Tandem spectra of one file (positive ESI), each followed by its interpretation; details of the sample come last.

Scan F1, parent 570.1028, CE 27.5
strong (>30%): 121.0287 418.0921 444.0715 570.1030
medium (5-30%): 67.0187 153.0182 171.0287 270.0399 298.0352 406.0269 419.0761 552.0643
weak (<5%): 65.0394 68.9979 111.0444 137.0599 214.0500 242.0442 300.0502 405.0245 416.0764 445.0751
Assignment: Not annotated.

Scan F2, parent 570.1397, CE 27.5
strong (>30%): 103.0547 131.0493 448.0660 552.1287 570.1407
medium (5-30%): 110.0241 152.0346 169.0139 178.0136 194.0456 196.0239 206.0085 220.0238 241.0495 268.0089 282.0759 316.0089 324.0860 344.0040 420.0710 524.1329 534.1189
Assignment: Likely formula C31H23NO10 ([M+H]+, ion C31H24NO10+).

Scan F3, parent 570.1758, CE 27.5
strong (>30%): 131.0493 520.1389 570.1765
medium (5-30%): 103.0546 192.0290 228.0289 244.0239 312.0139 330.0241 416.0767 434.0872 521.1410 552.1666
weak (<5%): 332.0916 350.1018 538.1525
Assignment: Peaks explained: 520.1389 C31H22NO7+, 131.0493 C9H7O+, 103.0546 C8H7+. The ion is C32H28NO9+.

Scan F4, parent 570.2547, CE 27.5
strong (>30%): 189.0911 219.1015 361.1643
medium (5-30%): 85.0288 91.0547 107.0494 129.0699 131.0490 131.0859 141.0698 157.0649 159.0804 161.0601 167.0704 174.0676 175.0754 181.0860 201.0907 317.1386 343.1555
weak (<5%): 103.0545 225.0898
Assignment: Assigned ions: 361.1643 C20H25O6+, 219.1015 C13H15O3+. Likely formula C27H36O12 ([M+NH4]+, ion C27H40NO12+).

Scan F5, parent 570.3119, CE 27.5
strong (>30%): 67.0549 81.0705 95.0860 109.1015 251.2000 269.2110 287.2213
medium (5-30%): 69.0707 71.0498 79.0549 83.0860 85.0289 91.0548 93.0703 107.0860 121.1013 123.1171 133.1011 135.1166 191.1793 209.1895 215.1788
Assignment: Likely formula C25H44O13 ([M+NH4]+, ion C25H48NO13+).

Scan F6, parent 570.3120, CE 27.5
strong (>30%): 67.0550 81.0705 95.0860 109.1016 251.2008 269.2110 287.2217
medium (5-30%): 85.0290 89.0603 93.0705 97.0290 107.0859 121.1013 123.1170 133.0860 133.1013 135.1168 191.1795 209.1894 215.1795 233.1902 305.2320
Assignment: Assigned ions: 287.2217 C16H31O4+, 269.2110 C16H29O3+, 109.1016 C8H13+, 95.0860 C7H11+, 81.0705 C6H9+, 67.0550 C5H7+. Likely formula C25H44O13 ([M+NH4]+, ion C25H48NO13+).

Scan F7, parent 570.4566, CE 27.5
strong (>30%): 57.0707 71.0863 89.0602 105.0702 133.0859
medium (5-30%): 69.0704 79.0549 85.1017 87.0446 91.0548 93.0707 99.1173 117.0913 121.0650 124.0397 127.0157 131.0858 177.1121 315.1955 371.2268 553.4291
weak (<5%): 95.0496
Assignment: Likely formula C29H60O9 ([M+NH4]+, ion C29H64NO9+). Likely class: Organooxygen compounds.
Candidates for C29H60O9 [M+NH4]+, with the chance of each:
- CCCCCCCCCCCCCOCCOCCOCCOCCOCCOCCOCCOCCO (0.54)
- CC(C)CCCCCCCCCCOCCOCCOCCOCCOCCOCCOCCOCCO (0.05)
- CCCCCCCCCCCC(C)OCCOCCOCCOCCOCCOCCOCCOCCO (0.04)
- other (0.37)

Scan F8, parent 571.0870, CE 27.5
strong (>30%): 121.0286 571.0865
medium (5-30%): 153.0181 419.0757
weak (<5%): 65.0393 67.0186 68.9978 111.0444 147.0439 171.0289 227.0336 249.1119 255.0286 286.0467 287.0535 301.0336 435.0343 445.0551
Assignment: Likely formula C30H18O12 ([M+H]+, ion C30H19O12+).

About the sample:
Source given for the study: Scutellaria barbata
MS platform: Q Exactive
Title: Reference metabolome of Scutellaria barbata, several tissues, redundant spectra removed
